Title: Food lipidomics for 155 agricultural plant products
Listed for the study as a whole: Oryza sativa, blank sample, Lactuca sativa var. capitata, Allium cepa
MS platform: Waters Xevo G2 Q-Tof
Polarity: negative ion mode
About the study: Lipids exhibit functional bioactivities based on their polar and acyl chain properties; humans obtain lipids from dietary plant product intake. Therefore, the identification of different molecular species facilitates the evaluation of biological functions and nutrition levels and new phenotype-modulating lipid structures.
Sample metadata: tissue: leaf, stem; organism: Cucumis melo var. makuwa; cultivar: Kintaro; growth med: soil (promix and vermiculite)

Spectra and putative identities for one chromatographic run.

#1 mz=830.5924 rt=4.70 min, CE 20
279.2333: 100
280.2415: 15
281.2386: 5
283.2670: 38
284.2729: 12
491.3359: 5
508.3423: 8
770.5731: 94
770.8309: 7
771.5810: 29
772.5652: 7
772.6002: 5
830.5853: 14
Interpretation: Fragments are those of a phosphatidylcholine. Mass fits PC 18:0_18:2, C44H84NO8P, as [M+HCOO]-.
Peak assignments: 830.5853 = C45H85NO10P- (precursor); 770.5731 = C43H81NO8P-; 508.3423 = C25H51NO7P-; 491.3359 = C29H47O6-; 279.2333 = C18H31O2-

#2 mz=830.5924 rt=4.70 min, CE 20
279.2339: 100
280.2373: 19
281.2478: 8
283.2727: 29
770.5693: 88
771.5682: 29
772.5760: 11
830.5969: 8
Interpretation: C45H85NO10P-; most likely C44H84NO8P as [M+HCOO]-. No structure assigned.
Peak assignments: 830.5969 = C45H85NO10P- (precursor); 770.5693 = C43H81NO8P-; 281.2478 = C18H33O2-; 279.2339 = C18H31O2-

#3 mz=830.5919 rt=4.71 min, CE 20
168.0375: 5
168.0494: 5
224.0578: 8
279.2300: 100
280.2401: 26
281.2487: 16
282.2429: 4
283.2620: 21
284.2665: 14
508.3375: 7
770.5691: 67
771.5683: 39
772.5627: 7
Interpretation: [M+HCOO]- of PC 36:2, C44H84NO8P (rule-based lipid annotation).
Peak assignments: 770.5691 = C43H81NO8P-; 508.3375 = C25H51NO7P-; 283.2620 = C18H35O2-; 281.2487 = C18H33O2-; 279.2300 = C18H31O2-; 224.0578 = C10H10NO5-

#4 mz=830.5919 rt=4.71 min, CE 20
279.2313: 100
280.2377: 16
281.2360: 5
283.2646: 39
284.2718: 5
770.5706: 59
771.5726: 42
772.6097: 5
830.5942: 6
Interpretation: Level 3: PC 18:0_18:2 | C44H84NO8P | [M+HCOO]-.
Peak assignments: 830.5942 = C45H85NO10P- (precursor); 770.5706 = C43H81NO8P-; 283.2646 = C18H35O2-; 279.2313 = C18H31O2-

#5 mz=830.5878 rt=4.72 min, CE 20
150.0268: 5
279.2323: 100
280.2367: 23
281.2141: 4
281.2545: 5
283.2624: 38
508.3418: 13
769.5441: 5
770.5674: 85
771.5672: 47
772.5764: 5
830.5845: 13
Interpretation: C45H85NO10P-; most likely C44H84NO8P as [M+HCOO]-. No structure assigned. Class: Glycerophospholipids.
Peak assignments: 830.5845 = C45H85NO10P- (precursor); 770.5674 = C43H81NO8P-; 769.5441 = C43H78O9P-; 508.3418 = C25H51NO7P-; 283.2624 = C18H35O2-; 279.2323 = C18H31O2-

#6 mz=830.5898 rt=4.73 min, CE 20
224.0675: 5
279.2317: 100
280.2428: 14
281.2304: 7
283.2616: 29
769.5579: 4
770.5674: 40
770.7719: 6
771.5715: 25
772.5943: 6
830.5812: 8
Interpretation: PC 18:0_18:2, C44H84NO8P, [M+HCOO]-; phosphatidylcholine by its class-specific fragments.
Peak assignments: 770.5674 = C43H81NO8P-; 283.2616 = C18H35O2-; 279.2317 = C18H31O2-; 224.0675 = C7H15NO5P-

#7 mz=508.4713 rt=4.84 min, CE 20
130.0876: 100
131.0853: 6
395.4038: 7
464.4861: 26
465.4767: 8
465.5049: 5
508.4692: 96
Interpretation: C32H62NO3-; most likely C32H63NO3 as [M-H]-. No structure assigned. Class: Carboxylic acids and derivatives.
Peak assignments: 508.4692 = C32H62NO3- (precursor); 464.4861 = C31H62NO-; 131.0853 = C10H11-; 130.0876 = C6H12NO2-
Structure candidates for C32H63NO3 [M-H]-, most likely first: 2-(hexacosanoylamino)-4-methylpentanoic acid, CCCCCCCCCCCCCCCCCCCCCCCCCC(=O)NC(CC(C)C)C(=O)O (in silico) (0.16); 2-(hexacosanoylamino)-3-methylpentanoic acid, CCCCCCCCCCCCCCCCCCCCCCCCCC(=O)NC(C(=O)O)C(C)CC (in silico) (0.09); other (0.75)

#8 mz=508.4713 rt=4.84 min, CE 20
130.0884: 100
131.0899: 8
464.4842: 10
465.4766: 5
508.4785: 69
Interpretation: C32H62NO3-; most likely C32H63NO3 as [M-H]-. No structure assigned.
Peak assignments: 508.4785 = C32H62NO3- (precursor); 464.4842 = C31H62NO-; 130.0884 = C6H12NO2-
Structure candidates for C32H63NO3 [M-H]-, most likely first: 2-(hexacosanoylamino)-4-methylpentanoic acid, CCCCCCCCCCCCCCCCCCCCCCCCCC(=O)NC(CC(C)C)C(=O)O (in silico) (0.16); 2-(hexacosanoylamino)-3-methylpentanoic acid, CCCCCCCCCCCCCCCCCCCCCCCCCC(=O)NC(C(=O)O)C(C)CC (in silico) (0.09); other (0.75)

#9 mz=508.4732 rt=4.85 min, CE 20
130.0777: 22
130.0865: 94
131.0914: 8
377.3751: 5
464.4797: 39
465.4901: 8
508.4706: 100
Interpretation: C32H62NO3-; most likely C32H63NO3 as [M-H]-. No structure assigned.
Peak assignments: 508.4706 = C32H62NO3- (precursor); 464.4797 = C31H62NO-; 377.3751 = C26H49O-; 130.0865 = C6H12NO2-
Structure candidates for C32H63NO3 [M-H]-, most likely first: 2-(hexacosanoylamino)-4-methylpentanoic acid, CCCCCCCCCCCCCCCCCCCCCCCCCC(=O)NC(CC(C)C)C(=O)O (in silico) (0.16); 2-(hexacosanoylamino)-3-methylpentanoic acid, CCCCCCCCCCCCCCCCCCCCCCCCCC(=O)NC(C(=O)O)C(C)CC (in silico) (0.09); other (0.75)

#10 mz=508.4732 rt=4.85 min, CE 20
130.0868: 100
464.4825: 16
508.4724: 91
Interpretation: C32H62NO3-; most likely C32H63NO3 as [M-H]-. No structure assigned.
Peak assignments: 508.4724 = C32H62NO3- (precursor); 464.4825 = C31H62NO-; 130.0868 = C6H12NO2-
Structure candidates for C32H63NO3 [M-H]-, most likely first: 2-(hexacosanoylamino)-4-methylpentanoic acid, CCCCCCCCCCCCCCCCCCCCCCCCCC(=O)NC(CC(C)C)C(=O)O (in silico) (0.16); 2-(hexacosanoylamino)-3-methylpentanoic acid, CCCCCCCCCCCCCCCCCCCCCCCCCC(=O)NC(C(=O)O)C(C)CC (in silico) (0.09); other (0.75)

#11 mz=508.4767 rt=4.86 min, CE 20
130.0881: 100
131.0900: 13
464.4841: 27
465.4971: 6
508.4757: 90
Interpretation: C32H62NO3-; most likely C32H63NO3 as [M-H]-. No structure assigned. Class: Carboxylic acids and derivatives.
Peak assignments: 508.4757 = C32H62NO3- (precursor); 464.4841 = C31H62NO-; 130.0881 = C6H12NO2-
Structure candidates for C32H63NO3 [M-H]-, most likely first: 2-(hexacosanoylamino)-4-methylpentanoic acid, CCCCCCCCCCCCCCCCCCCCCCCCCC(=O)NC(CC(C)C)C(=O)O (in silico) (0.16); 2-(hexacosanoylamino)-3-methylpentanoic acid, CCCCCCCCCCCCCCCCCCCCCCCCCC(=O)NC(C(=O)O)C(C)CC (in silico) (0.09); other (0.75)

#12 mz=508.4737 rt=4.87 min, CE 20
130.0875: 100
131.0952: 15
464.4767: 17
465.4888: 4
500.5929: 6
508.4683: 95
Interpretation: C32H62NO3-; most likely C32H63NO3 as [M-H]-. No structure assigned. Class: Carboxylic acids and derivatives.
Peak assignments: 508.4683 = C32H62NO3- (precursor); 130.0875 = C6H12NO2-
Structure candidates for C32H63NO3 [M-H]-, most likely first: 2-(hexacosanoylamino)-4-methylpentanoic acid, CCCCCCCCCCCCCCCCCCCCCCCCCC(=O)NC(CC(C)C)C(=O)O (in silico) (0.16); 2-(hexacosanoylamino)-3-methylpentanoic acid, CCCCCCCCCCCCCCCCCCCCCCCCCC(=O)NC(C(=O)O)C(C)CC (in silico) (0.09); other (0.75)

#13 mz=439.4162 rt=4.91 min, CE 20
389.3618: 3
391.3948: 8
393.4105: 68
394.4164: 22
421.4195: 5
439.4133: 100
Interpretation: The ion is C28H55O3-. Class: Fatty Acyls.
Peak assignments: 439.4133 = C28H55O3- (precursor); 393.4105 = C27H53O-; 391.3948 = C27H51O-

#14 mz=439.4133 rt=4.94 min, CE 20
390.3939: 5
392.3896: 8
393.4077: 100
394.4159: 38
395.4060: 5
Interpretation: Neutral formula C28H56O3 ([M-H]-); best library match 2-Hydroxyoctacosanoic acid, SMILES CCCCCCCCCCCCCCCCCCCCCCCCCCC(O)C(=O)O. Shorthand FA 28:0;O. Chain, branch and double-bond positions are not determined.
Peak assignments: 393.4077 = C27H53O-

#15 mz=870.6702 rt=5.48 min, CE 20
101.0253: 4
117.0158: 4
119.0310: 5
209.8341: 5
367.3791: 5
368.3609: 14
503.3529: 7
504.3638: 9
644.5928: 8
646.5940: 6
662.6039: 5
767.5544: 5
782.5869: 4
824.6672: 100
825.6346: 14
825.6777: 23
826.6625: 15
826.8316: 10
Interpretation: The ion is C49H92NO11-.
Peak assignments: 824.6672 = C48H90NO9-; 782.5869 = C48H80NO7-; 662.6039 = C42H80NO4-; 646.5940 = C38H80NO6-; 644.5928 = C42H78NO3-; 101.0253 = C4H5O3-

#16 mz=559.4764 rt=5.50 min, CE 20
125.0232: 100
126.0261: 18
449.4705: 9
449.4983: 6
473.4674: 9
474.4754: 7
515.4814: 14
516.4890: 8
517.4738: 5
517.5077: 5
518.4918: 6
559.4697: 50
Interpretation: C36H63O4-; most likely C36H64O4 as [M-H]-. No structure assigned.
Peak assignments: 559.4697 = C36H63O4- (precursor); 515.4814 = C35H63O2-; 125.0232 = C6H5O3-
Structure candidates for C36H64O4 [M-H]-, most likely first: CCCCCCCCCCCCCCCCCCCCCCCCCCCCCC(=O)c1c(O)cc(O)cc1O (in silico) (0.12); other (0.88)

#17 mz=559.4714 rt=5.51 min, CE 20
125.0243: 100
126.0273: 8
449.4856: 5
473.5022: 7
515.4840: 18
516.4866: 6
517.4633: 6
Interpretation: C36H63O4-; most likely C36H64O4 as [M-H]-. No structure assigned.
Peak assignments: 517.4633 = C34H61O3-; 515.4840 = C35H63O2-; 125.0243 = C6H5O3-
Structure candidates for C36H64O4 [M-H]-, most likely first: CCCCCCCCCCCCCCCCCCCCCCCCCCCCCC(=O)c1c(O)cc(O)cc1O (in silico) (0.12); other (0.88)

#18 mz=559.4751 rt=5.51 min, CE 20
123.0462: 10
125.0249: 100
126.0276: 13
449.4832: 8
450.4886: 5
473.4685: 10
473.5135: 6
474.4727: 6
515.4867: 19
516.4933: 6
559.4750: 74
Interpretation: C36H63O4-; most likely C36H64O4 as [M-H]-. No structure assigned.
Peak assignments: 559.4750 = C36H63O4- (precursor); 515.4867 = C35H63O2-; 473.4685 = C33H61O-; 125.0249 = C6H5O3-; 123.0462 = C7H7O2-
Structure candidates for C36H64O4 [M-H]-, most likely first: CCCCCCCCCCCCCCCCCCCCCCCCCCCCCC(=O)c1c(O)cc(O)cc1O (in silico) (0.12); other (0.88)

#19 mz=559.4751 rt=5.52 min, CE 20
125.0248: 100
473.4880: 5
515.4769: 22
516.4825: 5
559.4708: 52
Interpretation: C36H63O4-; most likely C36H64O4 as [M-H]-. No structure assigned.
Peak assignments: 559.4708 = C36H63O4- (precursor); 125.0248 = C6H5O3-
Structure candidates for C36H64O4 [M-H]-, most likely first: CCCCCCCCCCCCCCCCCCCCCCCCCCCCCC(=O)c1c(O)cc(O)cc1O (in silico) (0.12); other (0.88)

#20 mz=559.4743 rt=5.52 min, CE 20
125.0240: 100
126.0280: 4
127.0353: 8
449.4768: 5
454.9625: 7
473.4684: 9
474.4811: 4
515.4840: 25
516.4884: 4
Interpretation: C36H63O4-; most likely C36H64O4 as [M-H]-. No structure assigned.
Peak assignments: 515.4840 = C35H63O2-; 473.4684 = C33H61O-; 125.0240 = C6H5O3-
Structure candidates for C36H64O4 [M-H]-, most likely first: CCCCCCCCCCCCCCCCCCCCCCCCCCCCCC(=O)c1c(O)cc(O)cc1O (in silico) (0.12); other (0.88)
